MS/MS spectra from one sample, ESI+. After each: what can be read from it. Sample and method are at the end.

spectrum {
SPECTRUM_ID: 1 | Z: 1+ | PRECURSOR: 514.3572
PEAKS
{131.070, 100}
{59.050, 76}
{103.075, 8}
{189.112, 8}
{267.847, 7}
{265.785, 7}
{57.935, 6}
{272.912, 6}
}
Ion C24H52NO10+, likely [M+NH4]+ of C24H48O10; structure open. Estimated probability 0.97. RT 278 s.
Peak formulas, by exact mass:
  59.050: C3H7O+
  103.075: C5H11O2+
  131.070: C6H11O3+
  189.112: C9H17O4+
Possible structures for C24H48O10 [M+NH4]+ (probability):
  CC(O)COC(C)COC(C)COC(C)COC(C)COC(C)COC(C)COC(C)C(=O)O (in silico): 0.16
  CC(O)COC(C)COC(C)COC(C)C(=O)OC(C)COC(C)COC(C)COC(C)CO: 0.08
  CC(O)COC(C)COC(C)COC(C)COC(C)COC(C)COC(C)COCCC(=O)O: 0.04
  not listed: 0.72

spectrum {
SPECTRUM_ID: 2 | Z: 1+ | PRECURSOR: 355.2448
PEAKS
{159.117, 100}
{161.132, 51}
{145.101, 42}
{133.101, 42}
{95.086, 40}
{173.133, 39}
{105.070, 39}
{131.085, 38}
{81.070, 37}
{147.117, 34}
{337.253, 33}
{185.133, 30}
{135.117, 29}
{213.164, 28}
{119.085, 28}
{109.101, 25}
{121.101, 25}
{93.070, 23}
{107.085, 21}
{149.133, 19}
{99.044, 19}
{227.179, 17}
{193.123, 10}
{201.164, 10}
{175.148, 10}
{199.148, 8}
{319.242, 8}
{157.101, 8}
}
Ion C18H36NaO5+; neutral C18H36O5, RDBE 1; structure open. RT 280 s.
Peak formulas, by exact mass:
  81.070: C6H9+
  93.070: C7H9+
  95.086: C7H11+
  99.044: C5H7O2+
  105.070: C8H9+
  107.085: C8H11+
  109.101: C8H13+
  119.085: C9H11+
  121.101: C9H13+
  131.085: C10H11+
  133.101: C10H13+
  135.117: C10H15+
  145.101: C11H13+
  147.117: C11H15+
  149.133: C11H17+
  157.101: C12H13+
  159.117: C12H15+
  161.132: C12H17+
  173.133: C13H17+
  175.148: C13H19+
  185.133: C14H17+
  193.123: C12H17O2+
  199.148: C15H19+
  201.164: C15H21+
  213.164: C16H21+
  227.179: C17H23+

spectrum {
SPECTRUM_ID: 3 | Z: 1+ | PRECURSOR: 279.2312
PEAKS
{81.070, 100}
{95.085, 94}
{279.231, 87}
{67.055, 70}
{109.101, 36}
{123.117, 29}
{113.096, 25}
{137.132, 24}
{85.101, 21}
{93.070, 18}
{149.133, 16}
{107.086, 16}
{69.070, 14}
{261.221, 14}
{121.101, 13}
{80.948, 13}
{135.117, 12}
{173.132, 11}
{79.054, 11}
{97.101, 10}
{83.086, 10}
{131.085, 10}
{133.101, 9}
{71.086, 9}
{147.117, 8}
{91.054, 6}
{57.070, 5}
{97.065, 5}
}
Ion formula C18H31O2+; adduct and structure open. Class: Fatty Acyls. Estimated probability 1.00. RT 276 s.
Peak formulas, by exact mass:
  57.070: C4H9+
  67.055: C5H7+
  69.070: C5H9+
  71.086: C5H11+
  79.054: C6H7+
  81.070: C6H9+
  83.086: C6H11+
  85.101: C6H13+
  91.054: C7H7+
  93.070: C7H9+
  95.085: C7H11+
  97.065: C6H9O+
  97.101: C7H13+
  107.086: C8H11+
  109.101: C8H13+
  113.096: C7H13O+
  121.101: C9H13+
  123.117: C9H15+
  131.085: C10H11+
  133.101: C10H13+
  135.117: C10H15+
  137.132: C10H17+
  147.117: C11H15+
  149.133: C11H17+
  261.221: C18H29O+ (H2O lost)
  279.231: C18H31O2+ precursor

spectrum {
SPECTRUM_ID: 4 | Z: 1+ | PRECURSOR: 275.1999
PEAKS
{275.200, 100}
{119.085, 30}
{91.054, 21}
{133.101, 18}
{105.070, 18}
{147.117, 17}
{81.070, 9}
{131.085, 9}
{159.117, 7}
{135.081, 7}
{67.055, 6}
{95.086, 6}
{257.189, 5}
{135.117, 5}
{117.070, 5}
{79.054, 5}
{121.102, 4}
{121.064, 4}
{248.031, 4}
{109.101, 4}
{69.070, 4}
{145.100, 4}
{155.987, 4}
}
Ion formula C18H27O2+; adduct and structure open. Class: Fatty Acyls. Estimated probability 1.00. RT 285 s.
Peak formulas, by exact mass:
  67.055: C5H7+
  69.070: C5H9+
  79.054: C6H7+
  81.070: C6H9+
  91.054: C7H7+
  95.086: C7H11+
  105.070: C8H9+
  109.101: C8H13+
  117.070: C9H9+
  119.085: C9H11+
  121.064: C8H9O+
  121.102: C9H13+
  131.085: C10H11+
  133.101: C10H13+
  135.081: C9H11O+
  135.117: C10H15+
  147.117: C11H15+
  159.117: C12H15+
  257.189: C18H25O+ (H2O lost)
  275.200: C18H27O2+ precursor

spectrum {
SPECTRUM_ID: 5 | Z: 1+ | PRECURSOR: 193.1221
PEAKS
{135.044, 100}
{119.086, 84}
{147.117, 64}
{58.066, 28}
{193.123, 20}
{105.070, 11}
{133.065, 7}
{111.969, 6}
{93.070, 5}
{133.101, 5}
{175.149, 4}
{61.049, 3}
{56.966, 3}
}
Ion formula C12H17O2+; adduct and structure open. Estimated probability 1.00. RT 277 s.
Peak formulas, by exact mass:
  93.070: C7H9+
  105.070: C8H9+ (C4H8O2 lost)
  119.086: C9H11+ (C3H6O2 lost)
  133.065: C9H9O+ (C3H8O lost)
  133.101: C10H13+ (C2H4O2 lost)
  135.044: C8H7O2+ (C4H10 lost)
  147.117: C11H15+ (CH2O2 lost)
  193.123: C12H17O2+ precursor

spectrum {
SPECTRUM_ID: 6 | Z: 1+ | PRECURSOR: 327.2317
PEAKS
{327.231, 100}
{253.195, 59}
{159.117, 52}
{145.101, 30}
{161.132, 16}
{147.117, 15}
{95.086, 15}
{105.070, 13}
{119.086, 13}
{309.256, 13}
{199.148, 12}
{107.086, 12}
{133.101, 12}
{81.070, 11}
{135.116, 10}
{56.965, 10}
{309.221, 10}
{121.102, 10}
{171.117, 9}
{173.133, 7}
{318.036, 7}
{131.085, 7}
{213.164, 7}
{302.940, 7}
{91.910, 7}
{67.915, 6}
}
Ion formula C22H31O2+; adduct and structure open. Estimated probability 1.00. RT 281 s.
Peak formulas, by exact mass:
  81.070: C6H9+
  95.086: C7H11+
  105.070: C8H9+
  107.086: C8H11+
  119.086: C9H11+
  121.102: C9H13+
  131.085: C10H11+
  133.101: C10H13+
  135.116: C10H15+
  145.101: C11H13+
  147.117: C11H15+
  159.117: C12H15+
  161.132: C12H17+
  171.117: C13H15+
  173.133: C13H17+
  199.148: C15H19+
  213.164: C16H21+
  253.195: C19H25+ (C3H6O2 lost)
  309.221: C22H29O+ (H2O lost)
  327.231: C22H31O2+ precursor

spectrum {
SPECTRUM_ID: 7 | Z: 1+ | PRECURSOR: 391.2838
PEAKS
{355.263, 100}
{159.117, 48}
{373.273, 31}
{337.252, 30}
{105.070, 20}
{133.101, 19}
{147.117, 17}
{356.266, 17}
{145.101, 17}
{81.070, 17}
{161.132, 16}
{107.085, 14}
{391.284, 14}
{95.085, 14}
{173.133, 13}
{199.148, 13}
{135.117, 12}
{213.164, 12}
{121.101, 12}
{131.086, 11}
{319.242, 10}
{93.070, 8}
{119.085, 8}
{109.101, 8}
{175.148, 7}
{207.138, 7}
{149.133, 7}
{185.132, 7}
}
Ion C24H39O4+, likely [M+H]+ of C24H38O4; structure open. Class: Steroids and steroid derivatives. Estimated probability 0.81. RT 282 s.
Peak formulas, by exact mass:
  81.070: C6H9+
  93.070: C7H9+
  95.085: C7H11+
  105.070: C8H9+
  107.085: C8H11+
  109.101: C8H13+
  119.085: C9H11+
  121.101: C9H13+
  131.086: C10H11+
  133.101: C10H13+
  135.117: C10H15+
  145.101: C11H13+
  147.117: C11H15+
  149.133: C11H17+
  159.117: C12H15+
  161.132: C12H17+
  173.133: C13H17+
  175.148: C13H19+
  185.132: C14H17+
  199.148: C15H19+
  207.138: C13H19O2+
  213.164: C16H21+
  319.242: C24H31+ (H8O4 lost)
  337.252: C24H33O+ (3 H2O lost)
  355.263: C24H35O2+ (2 H2O lost)
  373.273: C24H37O3+ (H2O lost)
  391.284: C24H39O4+ precursor
Possible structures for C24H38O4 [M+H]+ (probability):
  CC(CCC(=O)O)C1CCC2C3CC(=O)C4CC(O)CCC4(C)C3CCC12C: 0.09
  3beta,7beta-Dihydroxychol-5-en-24-oic Acid, CC(CCC(=O)O)C1CCC2C3C(O)C=C4CC(O)CCC4(C)C3CCC12C: 0.05
  not listed: 0.86

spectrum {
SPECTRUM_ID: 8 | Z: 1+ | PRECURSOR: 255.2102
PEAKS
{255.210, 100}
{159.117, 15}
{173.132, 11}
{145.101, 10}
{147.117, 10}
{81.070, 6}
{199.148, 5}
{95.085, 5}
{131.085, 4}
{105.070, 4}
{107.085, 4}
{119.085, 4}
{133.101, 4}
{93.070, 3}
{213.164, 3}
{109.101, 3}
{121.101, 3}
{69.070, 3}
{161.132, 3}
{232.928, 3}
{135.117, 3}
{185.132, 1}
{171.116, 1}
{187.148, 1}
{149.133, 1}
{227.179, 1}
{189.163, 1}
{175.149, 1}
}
Ion formula C19H27+; adduct and structure open. Class: Steroids and steroid derivatives. Estimated probability 1.00. RT 276 s.
Peak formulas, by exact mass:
  69.070: C5H9+
  81.070: C6H9+
  93.070: C7H9+
  95.085: C7H11+
  105.070: C8H9+
  107.085: C8H11+
  109.101: C8H13+
  119.085: C9H11+
  121.101: C9H13+
  131.085: C10H11+
  133.101: C10H13+
  135.117: C10H15+
  145.101: C11H13+
  147.117: C11H15+
  149.133: C11H17+
  159.117: C12H15+ (C7H12 lost)
  161.132: C12H17+ (C7H10 lost)
  171.116: C13H15+ (C6H12 lost)
  173.132: C13H17+ (C6H10 lost)
  175.149: C13H19+ (C6H8 lost)
  185.132: C14H17+ (C5H10 lost)
  187.148: C14H19+ (C5H8 lost)
  189.163: C14H21+ (C5H6 lost)
  199.148: C15H19+ (C4H8 lost)
  213.164: C16H21+ (C3H6 lost)
  227.179: C17H23+ (C2H4 lost)
  255.210: C19H27+ precursor
Possible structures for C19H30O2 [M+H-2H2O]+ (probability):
  CC12C=CCC1C1C(O)CC3CC(O)CCC3(C)C1CC2: 0.10
  not listed: 0.90

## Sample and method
Sample origin: Rattus norvegicus
MS platform: Q Exactive
Preparation in this study: Cecum content extracted in 50% methanol, diluted 10x, 5 uL injected; C18 reverse-phase UHPLC on Thermo Q Exactive, positive mode LC-MS/MS.
Run details: material: cecum; setting: site NY; method: C18 reverse phase, positive mode, Q Exactive; extract: 50% MeOH
Dataset: CMI - SEED - Cecum Metabolomics
Keywords: rat, cecum, SEED, CMI
